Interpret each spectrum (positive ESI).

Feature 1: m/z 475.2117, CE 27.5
• 81.071;57 C6H9+
• 91.055;329 C7H7+
• 95.086;52 C7H11+
• 103.055;215 C8H7+
• 105.070;76 C8H9+
• 107.049;73 C7H7O+
• 119.049;172 C8H7O+
• 122.036;100 C7H6O2+•
• 131.049;112 C9H7O+
• 131.086;74 C10H11+
• 137.060;999 C8H9O2+
• 141.070;56 C11H9+
• 143.086;57 C11H11+
• 149.060;134 C9H9O2+
• 151.040;83 C8H7O3+
• 151.075;664 C9H11O2+
• 159.080;166 C11H11O+
• 161.060;70 C10H9O2+
• 163.076;185 C10H11O2+
• 164.083;93
• 165.091;98 C10H13O2+
• 171.081;60 C12H11O+
• 187.075;348 C12H11O2+
• 203.106;90 C13H15O2+
• 227.107;96 C15H15O2+
• 233.096;78 C17H13O+
• 251.107;58 C17H15O2+
• 261.091;76 C18H13O2+
• 279.101;131 C18H15O3+
• 283.133;92 C18H19O3+
• 297.113;78 C18H17O4+
• 311.128;314 C19H19O4+
• 333.149;66 C22H21O3+
• 337.143;59 C21H21O4+
• 351.159;227 C22H23O4+
• 475.211;330 precursor
Annotation: Ion formula C29H31O6+; adduct and structure open. (p = 0.94).

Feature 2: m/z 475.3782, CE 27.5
• 55.055;309 C4H7+
• 57.071;505 C4H9+
• 67.055;368 C5H7+
• 69.071;625 C5H9+
• 71.086;363 C5H11+
• 79.055;272 C6H7+
• 81.071;711 C6H9+
• 83.086;326 C6H11+
• 91.055;283 C7H7+
• 93.071;567 C7H9+
• 95.086;706 C7H11+
• 97.102;224 C7H13+
• 105.070;515 C8H9+
• 107.050;564 C7H7O+
• 107.086;461 C8H11+
• 109.065;362 C7H9O+
• 109.102;343 C8H13+
• 119.086;373 C9H11+
• 121.102;236 C9H13+
• 123.117;218 C9H15+
• 131.086;249 C10H11+
• 133.101;420 C10H13+
• 135.117;255 C10H15+
• 143.086;261 C11H11+
• 145.101;338 C11H13+
• 147.117;268 C11H15+
• 159.117;259 C12H15+
• 161.096;244 C11H13O+
• 161.133;233 C12H17+
• 183.102;312 C10H15O3+
• 185.132;220 C14H17+
• 251.046;348
• 417.336;999 C27H45O3+ (C3H6O lost)
• 425.341;727 C29H45O2+ (CH6O2 lost)
• 439.357;243 C30H47O2+ (2 H2O lost)
• 457.368;808 C30H49O3+ (H2O lost)
Annotation: Ion formula C30H51O4+; adduct and structure open. Likely class: Steroids and steroid derivatives. (p = 1.00).

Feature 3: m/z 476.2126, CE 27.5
• 57.034;124 C3H5O+
• 67.055;41 C5H7+
• 69.034;66 C4H5O+
• 71.050;691 C4H7O+
• 73.029;40 C3H5O2+
• 75.045;76 C3H7O2+
• 79.055;59 C6H7+
• 81.034;77 C5H5O+
• 81.071;45 C6H9+
• 83.050;77 C5H7O+
• 85.029;872 C4H5O2+
• 91.055;51
• 97.029;106 C5H5O2+
• 99.045;40 C5H7O2+
• 105.070;177 C8H9+
• 111.044;61 C6H7O2+
• 121.102;49 C9H13+
• 123.045;45 C7H7O2+
• 124.076;44
• 125.060;40 C7H9O2+
• 127.039;86 C6H7O3+
• 129.055;315 C6H9O3+
• 133.065;461 C9H9O+
• 145.050;41 C6H9O4+
• 147.065;142 C6H11O4+
• 147.081;105 C10H11O+
• 151.075;999 C9H11O2+
• 153.018;196 C7H5O4+
• 167.071;51 C9H11O3+
Annotation: Ion C21H34NO11+, likely [M+NH4]+ of C21H30O11; structure open. (p = 0.99).
Chance of each structure for C21H30O11 [M+NH4]+: 3-Hydroxychavicol 1-[rhamnosyl-(1->6)-glucoside], CC=Cc1ccc(OC2OC(COC3OC(C)C(O)C(O)C3O)C(O)C(O)C2O)c(O)c1 (0.07) | C=CCc1ccc(O)c(OC2OC(COC3OC(C)C(O)C(O)C3O)C(O)C(O)C2O)c1 (0.06) | not listed (0.87)

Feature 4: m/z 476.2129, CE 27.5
• 55.019;107 C3H3O+
• 57.034;251 C3H5O+
• 61.029;179 C2H5O2+
• 69.034;339 C4H5O+
• 71.013;46 C3H3O2+
• 71.050;41 C4H7O+
• 73.029;999 C3H5O2+
• 81.034;66 C5H5O+
• 85.029;813 C4H5O2+
• 87.045;46 C4H7O2+
• 97.029;545 C5H5O2+
• 99.045;105 C5H7O2+
• 105.070;98 C8H9+
• 109.029;98 C6H5O2+
• 115.039;331 C5H7O3+
• 124.052;143 C7H8O2+•
• 127.039;252 C6H7O3+
• 131.071;271 C6H11O3+
• 133.050;451 C5H9O4+
• 133.065;63 C9H9O+
• 137.060;141 C8H9O2+
• 145.050;347 C6H9O4+
• 163.060;125 C6H11O5+
• 165.091;380 C10H13O2+
• 201.091;42 C13H13O2+
• 223.060;48 C11H11O5+
• 241.071;65 C11H13O6+
• 259.082;54 C11H15O7+
• 261.112;41 C15H17O4+
• 331.081;195
Annotation: Ion C21H34NO11+, likely [M+NH4]+ of C21H30O11; structure open. Likely class: Organooxygen compounds. (p = 0.97).
Chance of each structure for C21H30O11 [M+NH4]+: Gein, C=CCc1ccc(OC2OC(COC3OCC(O)C(O)C3O)C(O)C(O)C2O)c(OC)c1 (0.44) | not listed (0.56)

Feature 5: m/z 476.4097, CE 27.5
• 57.071;132 C4H9+
• 67.055;237 C5H7+
• 69.071;225 C5H9+
• 79.055;107 C6H7+
• 81.071;400 C6H9+
• 83.086;117 C6H11+
• 93.070;358 C7H9+
• 95.086;999 C7H11+
• 105.070;190 C8H9+
• 107.086;575 C8H11+
• 109.101;624 C8H13+
• 119.085;320 C9H11+
• 121.101;658 C9H13+
• 123.117;211 C9H15+
• 133.101;358 C10H13+
• 135.117;622 C10H15+
• 145.101;204 C11H13+
• 147.117;280 C11H15+
• 149.132;258 C11H17+
• 159.117;223 C12H15+
• 161.133;174 C12H17+
• 163.148;174 C12H19+
• 173.132;123 C13H17+
• 175.148;113 C13H19+
• 189.164;206 C14H21+
• 191.179;990 C14H23+
• 201.163;165 C15H21+
• 203.180;142 C15H23+
• 205.195;147 C15H25+
• 215.180;240 C16H23+
• 219.174;103 C15H23O+
• 233.190;200 C16H25O+
• 252.051;117
• 364.173;108
• 423.363;310 C30H47O+ (2 H2O + NH3 lost)
• 441.373;211 C30H49O2+ (H2O + NH3 lost)
Annotation: Ion C30H54NO3+, likely [M+NH4]+ of C30H50O3; structure open. Likely class: Prenol lipids. (p = 0.91).

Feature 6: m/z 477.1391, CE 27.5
• 71.050;139 C4H7O+
• 81.070;40 C6H9+
• 85.029;182 C4H5O2+
• 129.055;43 C6H9O3+
• 167.034;75 C8H7O4+
• 181.050;42 C9H9O4+
• 300.063;188 C16H12O6+•
• 315.086;999 C17H15O6+
• 316.057;100 C16H12O7+•
• 331.081;880 C17H15O7+
• 332.085;59
• 477.138;128 precursor
Annotation: Ion C23H25O11+, likely [M+H]+ of C23H24O11; structure open. Likely class: Flavonoids. (p = 0.97).

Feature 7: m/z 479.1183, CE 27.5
• 274.047;40
• 301.034;117 C15H9O7+
• 302.042;489 C15H10O7+•
• 317.065;999 C16H13O7+
• 318.069;58
Annotation: Ion formula C22H23O12+; adduct and structure open. Likely class: Flavonoids. (p = 1.00).

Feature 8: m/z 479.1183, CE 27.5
• 274.047;50
• 301.034;118 C15H9O7+
• 302.042;491 C15H10O7+•
• 317.065;999 C16H13O7+
• 318.068;58
Annotation: Ion formula C22H23O12+; adduct and structure open. Likely class: Flavonoids. (p = 1.00).

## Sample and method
Source given for the study: Callistemon rigidus
Mass spectrometer: Q Exactive
Title: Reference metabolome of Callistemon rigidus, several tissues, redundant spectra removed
